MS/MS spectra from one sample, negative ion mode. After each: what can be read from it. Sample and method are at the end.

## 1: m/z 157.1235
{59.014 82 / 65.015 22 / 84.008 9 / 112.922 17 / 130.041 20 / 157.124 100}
Likely formula C9H18O2 ([M-H]-, ion C9H17O2-). Estimated probability 0.97. Eluted at 111 s. CE 77.
Structure candidates for C9H18O2 [M-H]-, most likely first: 3,5,5-trimethyl-hexanoic acid, CC(CC(=O)O)CC(C)(C)C 0.33 | Heptyl acetate, CCCCCCCOC(C)=O 0.03 | not listed 0.64

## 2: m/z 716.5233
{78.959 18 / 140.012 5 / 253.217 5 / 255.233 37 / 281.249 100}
PE 16:0_18:1, C39H76NO8P, [M-H]-; phosphatidylethanolamine by its class-specific fragments. Eluted at 109 s. CE 77.

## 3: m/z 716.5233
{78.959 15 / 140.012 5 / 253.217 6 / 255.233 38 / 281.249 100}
Lipid: PE 16:0_18:1 (C39H76NO8P, [M-H]-). Eluted at 112 s. CE 77.

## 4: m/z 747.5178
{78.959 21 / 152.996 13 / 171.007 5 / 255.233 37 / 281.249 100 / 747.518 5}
[M-H]- of PG 16:0_18:1, C40H77O10P (rule-based lipid annotation). Eluted at 112 s. CE 77.

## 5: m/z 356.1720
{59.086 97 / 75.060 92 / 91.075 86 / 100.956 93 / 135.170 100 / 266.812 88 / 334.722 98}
Unassigned. Eluted at 108 s. CE 77.

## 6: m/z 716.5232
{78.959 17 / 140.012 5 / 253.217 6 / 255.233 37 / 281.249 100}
Fragments are those of a phosphatidylethanolamine. Mass fits PE 16:0_18:1, C39H76NO8P, as [M-H]-. Eluted at 115 s. CE 77.

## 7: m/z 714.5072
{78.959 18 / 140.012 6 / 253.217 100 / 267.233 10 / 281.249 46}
[M-H]- of PE 16:1_18:1, C39H74NO8P (rule-based lipid annotation). Double-bond positions are not determined. Eluted at 111 s. CE 77.

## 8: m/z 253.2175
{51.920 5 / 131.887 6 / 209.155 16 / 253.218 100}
Composition C16H29O2-; not identified further. Possibly formed in the source. Estimated probability 1.00. Eluted at 115 s. CE 77.

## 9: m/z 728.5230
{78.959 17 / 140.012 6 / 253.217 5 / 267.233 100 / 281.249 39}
phosphatidylethanolamine; PE 17:1_18:1; C40H76NO8P; [M-H]-. Eluted at 110 s. CE 77.

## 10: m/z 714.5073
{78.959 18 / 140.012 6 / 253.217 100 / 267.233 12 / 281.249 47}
PE 16:1_18:1, C39H74NO8P, [M-H]-; phosphatidylethanolamine by its class-specific fragments. Eluted at 115 s. CE 77.

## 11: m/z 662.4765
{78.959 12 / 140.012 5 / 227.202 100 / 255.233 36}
PE 14:0_16:0, C35H70NO8P, [M-H]-; phosphatidylethanolamine by its class-specific fragments. Eluted at 116 s. CE 77.

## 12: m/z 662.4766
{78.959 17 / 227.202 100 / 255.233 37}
[M-H]- of PE 14:0_16:0, C35H70NO8P (rule-based lipid annotation). Branching and the place of the chain on the backbone are not determined. Eluted at 108 s. CE 77.

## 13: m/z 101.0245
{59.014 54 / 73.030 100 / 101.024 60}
Likely formula C4H6O3 ([M-H]-, ion C4H5O3-). Estimated probability 0.99. Eluted at 114 s. CE 77.

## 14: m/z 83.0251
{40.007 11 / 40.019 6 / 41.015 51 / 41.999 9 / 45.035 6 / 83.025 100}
Likely formula C3H4N2O ([M-H]-, ion C3H3N2O-). Estimated probability 0.97. Eluted at 110 s. CE 77.
Structure candidates for C3H4N2O [M-H]-, most likely first: N-cyanoacetamide, CC(=O)NC#N 0.25 | not listed 0.75

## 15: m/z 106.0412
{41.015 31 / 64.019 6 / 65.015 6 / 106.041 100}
Likely formula C5H5N3 ([M-H]-, ion C5H4N3-). Estimated probability 0.90. Eluted at 109 s. CE 77.
Structure candidates for C5H5N3 [M-H]-, most likely first: 5-ethynyl-1H-imidazol-2-amine, C#Cc1cnc(N)[nH]1 0.11 | CC(CC#N)=NC#N (in silico) 0.04 | not listed 0.85

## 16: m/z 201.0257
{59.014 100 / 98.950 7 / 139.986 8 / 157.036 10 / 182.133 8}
No annotation. Eluted at 114 s. CE 77.

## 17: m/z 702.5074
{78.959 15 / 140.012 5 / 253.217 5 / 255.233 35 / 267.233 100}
PE 16:0_17:1, C38H74NO8P, [M-H]-; phosphatidylethanolamine by its class-specific fragments. Eluted at 116 s. CE 77.

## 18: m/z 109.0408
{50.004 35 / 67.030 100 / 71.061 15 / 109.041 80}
Likely formula C5H6N2O ([M-H]-, ion C5H5N2O-). Estimated probability 0.96. Eluted at 117 s. CE 77.

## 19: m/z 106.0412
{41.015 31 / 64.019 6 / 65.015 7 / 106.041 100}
Likely formula C5H5N3 ([M-H]-, ion C5H4N3-). Estimated probability 0.90. Eluted at 113 s. CE 77.
Structure candidates for C5H5N3 [M-H]-, most likely first: 5-ethynyl-1H-imidazol-2-amine, C#Cc1cnc(N)[nH]1 0.11 | CC(CC#N)=NC#N (in silico) 0.04 | not listed 0.85

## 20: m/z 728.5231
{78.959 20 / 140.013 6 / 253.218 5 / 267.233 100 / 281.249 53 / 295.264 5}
PE 17:1_18:1, C40H76NO8P, [M-H]-; phosphatidylethanolamine by its class-specific fragments. Eluted at 117 s. CE 77.

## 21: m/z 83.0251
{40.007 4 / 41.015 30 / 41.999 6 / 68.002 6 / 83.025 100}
Likely formula C3H4N2O ([M-H]-, ion C3H3N2O-). Estimated probability 0.98. Eluted at 113 s. CE 77.
Structure candidates for C3H4N2O [M-H]-, most likely first: N-cyanoacetamide, CC(=O)NC#N 0.43 | not listed 0.57

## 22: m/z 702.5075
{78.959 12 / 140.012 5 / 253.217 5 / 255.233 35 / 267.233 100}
Head-group and chain ions give phosphatidylethanolamine: PE 16:0_17:1, C38H74NO8P, [M-H]-. Eluted at 109 s. CE 77.

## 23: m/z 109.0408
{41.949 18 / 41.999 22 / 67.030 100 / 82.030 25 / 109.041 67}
Likely formula C5H6N2O ([M-H]-, ion C5H5N2O-). Estimated probability 0.99. Eluted at 112 s. CE 77.
Structure candidates for C5H6N2O [M-H]-, most likely first: N-(1-cyanoethenyl)acetamide, C=C(C#N)NC(C)=O 0.09 | 1-(1H-pyrazol-4-yl)ethanone, CC(=O)c1cn[nH]c1 0.09 | not listed 0.82

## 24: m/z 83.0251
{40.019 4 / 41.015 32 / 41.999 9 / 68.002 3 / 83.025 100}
Likely formula C3H4N2O ([M-H]-, ion C3H3N2O-). Estimated probability 0.98. Eluted at 117 s. CE 77.
Structure candidates for C3H4N2O [M-H]-, most likely first: N-cyanoacetamide, CC(=O)NC#N 0.25 | not listed 0.75

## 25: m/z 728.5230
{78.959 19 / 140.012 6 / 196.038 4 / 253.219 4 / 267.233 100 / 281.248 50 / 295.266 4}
Fragments are those of a phosphatidylethanolamine. Mass fits PE 17:1_18:1, C40H76NO8P, as [M-H]-. Eluted at 113 s. CE 77.

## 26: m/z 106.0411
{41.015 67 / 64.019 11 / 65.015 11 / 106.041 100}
Likely formula C5H5N3 ([M-H]-, ion C5H4N3-). Estimated probability 0.90. Eluted at 116 s. CE 77.
Structure candidates for C5H5N3 [M-H]-, most likely first: 5-ethynyl-1H-imidazol-2-amine, C#Cc1cnc(N)[nH]1 0.11 | CC(CC#N)=NC#N (in silico) 0.04 | not listed 0.85

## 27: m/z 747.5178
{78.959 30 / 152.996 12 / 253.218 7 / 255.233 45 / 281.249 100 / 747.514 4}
Level 3: PG 16:0_18:1 | C40H77O10P | [M-H]-. Eluted at 115 s. CE 77.

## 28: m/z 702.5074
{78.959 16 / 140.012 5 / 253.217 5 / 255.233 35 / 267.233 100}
PE 16:0_17:1, C38H74NO8P, [M-H]-; phosphatidylethanolamine by its class-specific fragments. Eluted at 113 s. CE 77.

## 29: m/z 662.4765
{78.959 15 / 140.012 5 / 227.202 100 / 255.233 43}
[M-H]- of PE 14:0_16:0, C35H70NO8P (rule-based lipid annotation). The spectrum gives chain length, not branching or attachment site. Eluted at 112 s. CE 77.

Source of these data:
Organism or sample type: Escherichia coli
MS platform: Thermo Orbitrap Exploris 240
Treatment: untreated growth control
Strain: clinical isolate
Material: bacterial cell pellet
Time: 2 h
Run details: timepoint: 2h
Dataset: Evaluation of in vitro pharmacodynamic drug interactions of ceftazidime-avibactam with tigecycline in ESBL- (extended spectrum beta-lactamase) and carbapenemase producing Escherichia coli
